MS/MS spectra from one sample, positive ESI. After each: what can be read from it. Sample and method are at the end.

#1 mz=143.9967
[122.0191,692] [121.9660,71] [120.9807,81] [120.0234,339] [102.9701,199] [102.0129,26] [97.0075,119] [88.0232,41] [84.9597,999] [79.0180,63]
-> Unassigned. tR 2.1 min.

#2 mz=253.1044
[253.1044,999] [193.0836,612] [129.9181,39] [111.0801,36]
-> Composition C11H18NaO5+; not identified further. Estimated probability 0.97. tR 4.6 min.
Peak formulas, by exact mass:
111.0801: C7H11O+ (C4H7NaO4 lost)
193.0836: C9H14NaO3+ (C2H4O2 lost)
253.1044: C11H18NaO5+ (precursor)

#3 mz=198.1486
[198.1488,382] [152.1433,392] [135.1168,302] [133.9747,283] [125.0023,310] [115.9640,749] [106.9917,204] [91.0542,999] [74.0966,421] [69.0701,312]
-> Composition C11H20NO2+; not identified further. Estimated probability 0.99. tR 4.8 min.
Peak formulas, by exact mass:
69.0701: C5H9+ (C6H11NO2 lost)
91.0542: C7H7+ (C4H13NO2 lost)
135.1168: C10H15+ (CH5NO2 lost)
152.1433: C10H18N+ (CH2O2 lost)
198.1488: C11H20NO2+ (precursor)

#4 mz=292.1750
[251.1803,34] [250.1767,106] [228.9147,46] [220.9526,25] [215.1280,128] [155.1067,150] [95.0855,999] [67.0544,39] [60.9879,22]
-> Ion C13H26NO6+, likely [M+NH4]+ of C13H22O6; structure open. Estimated probability 0.98. tR 5.7 min.
Peak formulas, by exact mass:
95.0855: C7H11+ (C6H15NO6 lost)
155.1067: C9H15O2+ (C4H11NO4 lost)
215.1280: C11H19O4+ (C2H7NO2 lost)

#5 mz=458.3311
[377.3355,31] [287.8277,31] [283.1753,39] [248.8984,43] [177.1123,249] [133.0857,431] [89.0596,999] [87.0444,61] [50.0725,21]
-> Ion C21H48NO9+, likely [M+NH4]+ of C21H44O9; structure open. Likely class: Organooxygen compounds. Estimated probability 0.98. tR 6.5 min.
Peak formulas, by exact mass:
87.0444: C4H7O2+
89.0596: C4H9O2+
133.0857: C6H13O3+
177.1123: C8H17O4+
Possible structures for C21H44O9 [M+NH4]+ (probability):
CCCCOCC(C)OCCOCCOCCOCCOCCOCCOCCO (in silico), p=10%
CCCCCOCCOCCOCCOCCOCCOCCOCCOCCO, p=10%
CCC(C)COCCOCCOCCOCCOCCOCCOCCOCCO, p=6%
CC(C)CCOCCOCCOCCOCCOCCOCCOCCOCCO, p=5%
something else, p=69%

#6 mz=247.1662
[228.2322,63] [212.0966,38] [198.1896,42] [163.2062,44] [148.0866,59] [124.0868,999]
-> Composition C12H19N6+; not identified further. Estimated probability 0.97. tR 7.2 min.
Peak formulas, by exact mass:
124.0868: C6H10N3+ (C6H9N3 lost)
148.0866: C8H10N3+ (C4H9N3 lost)

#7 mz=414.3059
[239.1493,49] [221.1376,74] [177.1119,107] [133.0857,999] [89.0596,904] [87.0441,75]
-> Ion C19H44NO8+, likely [M+NH4]+ of C19H40O8; structure open. Likely class: Organooxygen compounds. Estimated probability 0.93. tR 6.4 min.
Peak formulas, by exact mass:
87.0441: C4H7O2+
89.0596: C4H9O2+
133.0857: C6H13O3+
177.1119: C8H17O4+
221.1376: C10H21O5+ (C9H23NO3 lost)
239.1493: C10H23O6+ (C9H21NO2 lost)
Possible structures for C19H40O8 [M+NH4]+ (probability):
CCC(C)COCCOCCOCCOCCOCCOCCOCCO, p=15%
CCCCCOCCOCCOCCOCCOCCOCCOCCO, p=8%
CC(C)CCOCCOCCOCCOCCOCCOCCOCCO, p=5%
something else, p=72%

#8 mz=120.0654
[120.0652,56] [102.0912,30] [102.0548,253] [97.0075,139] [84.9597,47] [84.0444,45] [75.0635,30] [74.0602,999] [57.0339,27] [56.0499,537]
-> Ion C4H10NO3+, likely [M+H]+ of C4H9NO3; structure open. Estimated probability 0.99. tR 0.3 min.
Peak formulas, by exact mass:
56.0499: C3H6N+ (CH2O2 + H2O lost)
74.0602: C3H8NO+ (CH2O2 lost)
84.0444: C4H6NO+ (2 H2O lost)
102.0548: C4H8NO2+ (H2O lost)
120.0652: C4H10NO3+ (precursor)
Possible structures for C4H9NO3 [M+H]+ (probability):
threonine, CC(O)C(N)C(=O)O, p=16%
something else, p=84%

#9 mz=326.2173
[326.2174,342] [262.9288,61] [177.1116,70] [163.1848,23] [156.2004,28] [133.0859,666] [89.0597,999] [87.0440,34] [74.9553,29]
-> Ion C14H32NO7+, likely [M+NH4]+ of C14H28O7; structure open. Estimated probability 0.92. tR 4.0 min.
Peak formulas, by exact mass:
89.0597: C4H9O2+
133.0859: C6H13O3+ (C8H19NO4 lost)
177.1116: C8H17O4+ (C6H15NO3 lost)
326.2174: C14H32NO7+ (precursor)
Possible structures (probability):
21-Crown-7, C1COCCOCCOCCOCCOCCOCCO1 as [M+NH4]+, p=45%
C=COCCOCCOCCOCCOCCOCCO as [M+NH4]+, p=12%
2-methyl-1,3,6,9,12,15,18-heptaoxacycloicosane, CC1OCCOCCOCCOCCOCCOCCO1 as [M+NH4]+, p=7%
NCCOCCOCCOCCOCCOCCOCCO as [M+H]+, p=3%
something else, p=33%

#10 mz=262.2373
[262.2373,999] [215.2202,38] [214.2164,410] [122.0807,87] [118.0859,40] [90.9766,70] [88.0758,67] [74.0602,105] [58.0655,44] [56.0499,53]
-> Composition C14H32NO3+; not identified further. Estimated probability 0.94. tR 5.3 min.
Peak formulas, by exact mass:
56.0499: C3H6N+
58.0655: C3H8N+
74.0602: C3H8NO+ (C11H24O2 lost)
88.0758: C4H10NO+ (C10H22O2 lost)
118.0859: C5H12NO2+ (C9H20O lost)
122.0807: C4H12NO3+ (C10H20 lost)
214.2164: C13H28NO+ (CH4O2 lost)
262.2373: C14H32NO3+ (precursor)

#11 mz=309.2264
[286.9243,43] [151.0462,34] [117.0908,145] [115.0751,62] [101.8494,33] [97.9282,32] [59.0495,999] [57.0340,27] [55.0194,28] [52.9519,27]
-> Ion C15H33O6+, likely [M+H]+ of C15H32O6; structure open. Likely class: Organooxygen compounds. Estimated probability 0.98. tR 4.6 min.
Peak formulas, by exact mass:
59.0495: C3H7O+
115.0751: C6H11O2+ (C9H22O4 lost)
117.0908: C6H13O2+ (C9H20O4 lost)
Possible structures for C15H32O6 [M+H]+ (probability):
PPG (5), CC(O)COC(C)COC(C)COC(C)COC(C)CO, p=28%
CC(O)COCC(C)OC(C)COCC(C)OC(C)CO, p=8%
CC(O)COC(C)COCC(C)OCC(C)OCC(C)O, p=4%
OCCCOCCCOCCCOCCCOCCCO, p=3%
something else, p=57%

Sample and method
Source given for the study: food fermentation metagenome
Mass spectrometer: Q Exactive
Preparation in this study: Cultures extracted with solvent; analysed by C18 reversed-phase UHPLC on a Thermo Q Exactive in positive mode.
Method: C18 RP-UHPLC positive, Q Exactive
Dataset: cheese cultures - Jan 2018
